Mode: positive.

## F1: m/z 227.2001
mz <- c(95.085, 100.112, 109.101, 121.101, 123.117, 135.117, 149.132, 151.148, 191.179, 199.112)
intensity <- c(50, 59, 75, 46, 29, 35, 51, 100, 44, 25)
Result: Likely formula C14H26O2 ([M+H]+, ion C14H27O2+). RT = 16.2 min.
Peak formulas, by exact mass: 191.179: C14H23+ loss of 2 H2O | 151.148: C11H19+ loss of C3H8O2 | 149.132: C11H17+ loss of C3H10O2 | 123.117: C9H15+ | 121.101: C9H13+ | 109.101: C8H13+ | 95.085: C7H11+

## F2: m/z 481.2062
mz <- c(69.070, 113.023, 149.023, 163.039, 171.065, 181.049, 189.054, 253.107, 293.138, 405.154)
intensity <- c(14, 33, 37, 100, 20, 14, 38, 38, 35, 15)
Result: Likely formula C24H32O10 ([M+H]+, ion C24H33O10+). RT = 17.5 min.
Peak formulas, by exact mass: 405.154: C21H25O8+ loss of C3H8O2 | 293.138: C16H21O5+ | 253.107: C13H17O5+ | 189.054: C11H9O3+ | 181.049: C9H9O4+ | 171.065: C8H11O4+ | 163.039: C9H7O3+ | 149.023: C8H5O3+ | 113.023: C5H5O3+ | 69.070: C5H9+

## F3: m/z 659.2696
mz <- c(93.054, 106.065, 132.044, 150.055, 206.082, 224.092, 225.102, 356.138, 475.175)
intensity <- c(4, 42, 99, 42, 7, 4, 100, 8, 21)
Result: Likely formula C35H38N4O9 ([M+H]+, ion C35H39N4O9+). Likely class: Benzene and substituted derivatives. RT = 12.9 min.
Ranked candidates for C35H38N4O9 [M+H]+: 0.20 O=C(Nc1ccc(Cc2ccc(NC(=O)OCC(O)CO)cc2)cc1)Nc1ccc(Cc2ccc(NC(=O)OCC(O)CO)cc2)cc1 (in silico) | 0.80 other
Peak formulas, by exact mass: 475.175: C28H27O7+ | 356.138: C22H18N3O2+ | 225.102: C14H13N2O+ | 150.055: C8H8NO2+ | 132.044: C8H6NO+ | 106.065: C7H8N+

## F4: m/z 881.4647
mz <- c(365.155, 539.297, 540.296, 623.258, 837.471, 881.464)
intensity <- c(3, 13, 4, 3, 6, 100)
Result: Likely formula C47H70O14 ([M+Na]+, ion C47H70NaO14+). RT = 18.7 min.
Ranked candidates for C47H70O14 [M+Na]+: 0.30 pectenotoxin 2, CC1=CC(C)CC2(C)CCC(O2)C23CCC(C)(CC(O2)C2OC(C)(CC2=O)C(O)C2CCC4(CCCC(O4)C(C)C(=O)OC4CC(C5(O)OCCC(C)C5O)OC4C=C1)O2)O3 | 0.08 CC1=CC(C)CC2(C)CCC(O2)C23CCC(C)(CC(O2)C2OC(C)(CC2=O)C2OC4(CCCC(O4)C(C)C(=O)OC4CC(C5(O)OCCC(C)C5O)OC4C=C1)CCC2O)O3 | 0.62 other
Peak formulas, by exact mass: 881.464: C47H70NaO14+ (precursor) | 539.297: C30H44NaO7+ | 365.155: C17H26NaO7+

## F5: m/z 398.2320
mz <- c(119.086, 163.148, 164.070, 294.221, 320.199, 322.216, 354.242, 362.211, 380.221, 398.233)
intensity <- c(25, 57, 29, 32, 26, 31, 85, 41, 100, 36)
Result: Composition C24H32NO4+; not identified further. RT = 20.1 min.
Peak formulas, by exact mass: 398.233: C24H32NO4+ (precursor) | 380.221: C24H30NO3+ loss of H2O | 362.211: C24H28NO2+ loss of 2 H2O | 354.242: C23H32NO2+ loss of CO2 | 322.216: C22H28NO+ loss of C2H4O3 | 294.221: C21H28N+ | 164.070: C9H10NO2+ | 163.148: C12H19+ | 119.086: C9H11+

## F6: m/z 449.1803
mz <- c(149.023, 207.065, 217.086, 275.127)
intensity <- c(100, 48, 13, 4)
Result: Ion formula probably C23H29O9+. This ion alone may not settle the call. RT = 14.3 min.
Peak formulas, by exact mass: 275.127: C16H19O4+ | 217.086: C13H13O3+ | 207.065: C11H11O4+ | 149.023: C8H5O3+

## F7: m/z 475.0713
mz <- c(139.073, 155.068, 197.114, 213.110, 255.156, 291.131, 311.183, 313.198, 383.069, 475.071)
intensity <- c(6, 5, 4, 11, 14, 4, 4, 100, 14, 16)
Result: No annotation. RT = 16.4 min

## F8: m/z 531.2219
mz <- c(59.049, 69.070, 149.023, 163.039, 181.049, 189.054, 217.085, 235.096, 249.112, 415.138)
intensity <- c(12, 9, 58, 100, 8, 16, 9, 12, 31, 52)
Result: Composition C28H35O10+; not identified further. RT = 18.7 min.
Peak formulas, by exact mass: 415.138: C22H23O8+ | 249.112: C14H17O4+ | 235.096: C13H15O4+ | 217.085: C13H13O3+ | 189.054: C11H9O3+ | 181.049: C9H9O4+ | 163.039: C9H7O3+ | 149.023: C8H5O3+ | 69.070: C5H9+ | 59.049: C3H7O+

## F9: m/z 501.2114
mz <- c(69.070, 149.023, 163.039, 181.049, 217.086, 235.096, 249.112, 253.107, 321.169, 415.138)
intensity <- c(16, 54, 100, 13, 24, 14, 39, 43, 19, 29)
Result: Ion formula probably C27H33O9+. RT = 19.0 min.
Peak formulas, by exact mass: 415.138: C22H23O8+ loss of C5H10O | 321.169: C18H25O5+ | 253.107: C13H17O5+ | 249.112: C14H17O4+ | 235.096: C13H15O4+ | 217.086: C13H13O3+ | 181.049: C9H9O4+ | 163.039: C9H7O3+ | 149.023: C8H5O3+ | 69.070: C5H9+

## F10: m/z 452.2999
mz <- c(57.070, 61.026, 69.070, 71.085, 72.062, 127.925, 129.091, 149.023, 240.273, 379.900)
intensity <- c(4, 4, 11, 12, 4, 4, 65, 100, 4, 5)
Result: Likely formula C25H38O6 ([M+NH4]+, ion C25H42NO6+). RT = 20.6 min.
Peak formulas, by exact mass: 149.023: C8H5O3+ | 129.091: C7H13O2+ | 71.085: C5H11+ | 69.070: C5H9+ | 57.070: C4H9+

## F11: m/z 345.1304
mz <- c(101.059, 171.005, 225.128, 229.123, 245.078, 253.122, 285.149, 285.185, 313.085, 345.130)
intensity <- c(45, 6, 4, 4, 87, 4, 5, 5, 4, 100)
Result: Composition C17H22NaO6+; not identified further. Likely class: Benzene and substituted derivatives. Possibly formed in the source. RT = 17.5 min.
Peak formulas, by exact mass: 345.130: C17H22NaO6+ (precursor) | 253.122: C17H17O2+ loss of H5NaO4 | 245.078: C12H14NaO4+ | 225.128: C16H17O+ | 101.059: C5H9O2+

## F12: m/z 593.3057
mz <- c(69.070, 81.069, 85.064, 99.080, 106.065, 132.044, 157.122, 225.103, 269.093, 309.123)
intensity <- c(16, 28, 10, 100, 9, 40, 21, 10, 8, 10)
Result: Likely formula C30H44N2O10 ([M+H]+, ion C30H45N2O10+). Likely class: Benzene and substituted derivatives. RT = 12.9 min.
Peak formulas, by exact mass: 309.123: C18H17N2O3+ | 157.122: C9H17O2+ | 132.044: C8H6NO+ | 106.065: C7H8N+ | 99.080: C6H11O+ | 85.064: C5H9O+ | 81.069: C6H9+ | 69.070: C5H9+

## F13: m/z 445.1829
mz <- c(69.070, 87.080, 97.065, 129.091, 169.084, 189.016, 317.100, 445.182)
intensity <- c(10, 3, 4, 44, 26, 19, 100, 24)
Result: Likely formula C22H30O8 ([M+Na]+, ion C22H30NaO8+). RT = 18.5 min.
Peak formulas, by exact mass: 445.182: C22H30NaO8+ (precursor) | 317.100: C15H18NaO6+ | 189.016: C8H6NaO4+ | 169.084: C7H14NaO3+ | 129.091: C7H13O2+ | 69.070: C5H9+

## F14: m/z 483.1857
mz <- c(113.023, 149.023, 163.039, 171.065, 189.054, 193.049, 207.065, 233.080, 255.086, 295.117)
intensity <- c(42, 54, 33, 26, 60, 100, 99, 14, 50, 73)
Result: Ion formula probably C23H31O11+. RT = 14.5 min.
Peak formulas, by exact mass: 295.117: C15H19O6+ | 255.086: C12H15O6+ | 233.080: C13H13O4+ | 207.065: C11H11O4+ | 193.049: C10H9O4+ | 189.054: C11H9O3+ | 171.065: C8H11O4+ | 163.039: C9H7O3+ | 149.023: C8H5O3+ | 113.023: C5H5O3+

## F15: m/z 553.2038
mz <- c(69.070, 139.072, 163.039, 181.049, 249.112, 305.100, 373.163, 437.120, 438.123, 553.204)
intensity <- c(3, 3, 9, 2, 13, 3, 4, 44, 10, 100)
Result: Likely formula C28H34O10 ([M+Na]+, ion C28H34NaO10+). RT = 18.7 min.
Peak formulas, by exact mass: 553.204: C28H34NaO10+ (precursor) | 437.120: C22H22NaO8+ | 249.112: C14H17O4+ | 181.049: C9H9O4+ | 163.039: C9H7O3+ | 139.072: C6H12NaO2+ | 69.070: C5H9+

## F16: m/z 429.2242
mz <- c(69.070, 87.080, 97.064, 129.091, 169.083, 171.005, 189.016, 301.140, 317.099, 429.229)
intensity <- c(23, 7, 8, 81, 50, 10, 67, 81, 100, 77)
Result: Likely formula C23H34O6 ([M+Na]+, ion C23H34NaO6+). RT = 20.6 min.
Peak formulas, by exact mass: 429.229: C23H34NaO6+ (precursor) | 317.099: C15H18NaO6+ | 301.140: C16H22NaO4+ | 189.016: C8H6NaO4+ | 169.083: C7H14NaO3+ | 129.091: C7H13O2+ | 97.064: C6H9O+ | 87.080: C5H11O+ | 69.070: C5H9+

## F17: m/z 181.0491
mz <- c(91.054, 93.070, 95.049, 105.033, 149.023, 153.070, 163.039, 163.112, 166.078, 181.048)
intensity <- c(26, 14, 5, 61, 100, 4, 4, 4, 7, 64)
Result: Composition C9H9O4+; not identified further. RT = 13.2 min.
Peak formulas, by exact mass: 181.048: C9H9O4+ (precursor) | 163.039: C9H7O3+ loss of H2O | 149.023: C8H5O3+ loss of CH4O | 105.033: C7H5O+ loss of C2H4O3 | 95.049: C6H7O+ loss of C3H2O3 | 93.070: C7H9+ loss of C2O4 | 91.054: C7H7+ loss of C2H2O4

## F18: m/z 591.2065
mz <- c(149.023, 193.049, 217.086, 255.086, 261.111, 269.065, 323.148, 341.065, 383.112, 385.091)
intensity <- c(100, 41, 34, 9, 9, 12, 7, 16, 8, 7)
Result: Composition C29H35O13+; not identified further. RT = 15.2 min.
Peak formulas, by exact mass: 385.091: C20H17O8+ | 383.112: C21H19O7+ | 341.065: C18H13O7+ | 323.148: C17H23O6+ | 269.065: C12H13O7+ | 261.111: C15H17O4+ | 255.086: C12H15O6+ | 217.086: C13H13O3+ | 193.049: C10H9O4+ | 149.023: C8H5O3+

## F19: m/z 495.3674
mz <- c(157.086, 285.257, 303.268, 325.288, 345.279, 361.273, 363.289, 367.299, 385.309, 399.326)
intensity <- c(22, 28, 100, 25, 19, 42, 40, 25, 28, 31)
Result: Likely formula C29H50O6 ([M+H]+, ion C29H51O6+). RT = 21.9 min.
Peak formulas, by exact mass: 399.326: C27H43O2+ loss of C2H8O4 | 385.309: C26H41O2+ | 367.299: C26H39O+ | 363.289: C23H39O3+ | 361.273: C23H37O3+ | 345.279: C23H37O2+ | 303.268: C21H35O+ | 285.257: C21H33+ | 157.086: C8H13O3+

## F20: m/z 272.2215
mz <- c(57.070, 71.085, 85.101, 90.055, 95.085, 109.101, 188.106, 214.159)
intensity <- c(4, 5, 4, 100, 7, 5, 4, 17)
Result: Likely formula C15H29NO3 ([M+H]+, ion C15H30NO3+). RT = 18.2 min.
Peak formulas, by exact mass: 109.101: C8H13+ | 95.085: C7H11+ | 90.055: C3H8NO2+ | 85.101: C6H13+ | 71.085: C5H11+

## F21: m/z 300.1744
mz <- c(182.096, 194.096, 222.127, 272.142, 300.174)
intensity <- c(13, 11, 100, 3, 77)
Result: Composition C22H22N+; not identified further. RT = 20.7 min.
Peak formulas, by exact mass: 300.174: C22H22N+ (precursor) | 222.127: C16H16N+ loss of C6H6 | 194.096: C14H12N+ | 182.096: C13H12N+

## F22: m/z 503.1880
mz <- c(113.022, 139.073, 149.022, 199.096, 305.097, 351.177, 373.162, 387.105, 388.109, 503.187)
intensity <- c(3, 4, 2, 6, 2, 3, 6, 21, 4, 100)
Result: Likely formula C24H32O10 ([M+Na]+, ion C24H32NaO10+). Likely class: Benzene and substituted derivatives. RT = 17.6 min.
Peak formulas, by exact mass: 503.187: C24H32NaO10+ (precursor) | 387.105: C18H20NaO8+ | 373.162: C19H26NaO6+ | 351.177: C17H28NaO6+ | 199.096: C10H15O4+ | 139.073: C6H12NaO2+ | 113.022: C5H5O3+

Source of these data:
Source given for the study: environmental samples
Acquired on: Q Exactive
Preparation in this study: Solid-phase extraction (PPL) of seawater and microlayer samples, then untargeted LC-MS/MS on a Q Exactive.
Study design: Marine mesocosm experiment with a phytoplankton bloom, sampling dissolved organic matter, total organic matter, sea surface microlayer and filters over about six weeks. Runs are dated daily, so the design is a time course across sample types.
Setting: seaspray mesocosm
Extract: solid-phase extraction (PPL)
Material: dissolved organic matter
Data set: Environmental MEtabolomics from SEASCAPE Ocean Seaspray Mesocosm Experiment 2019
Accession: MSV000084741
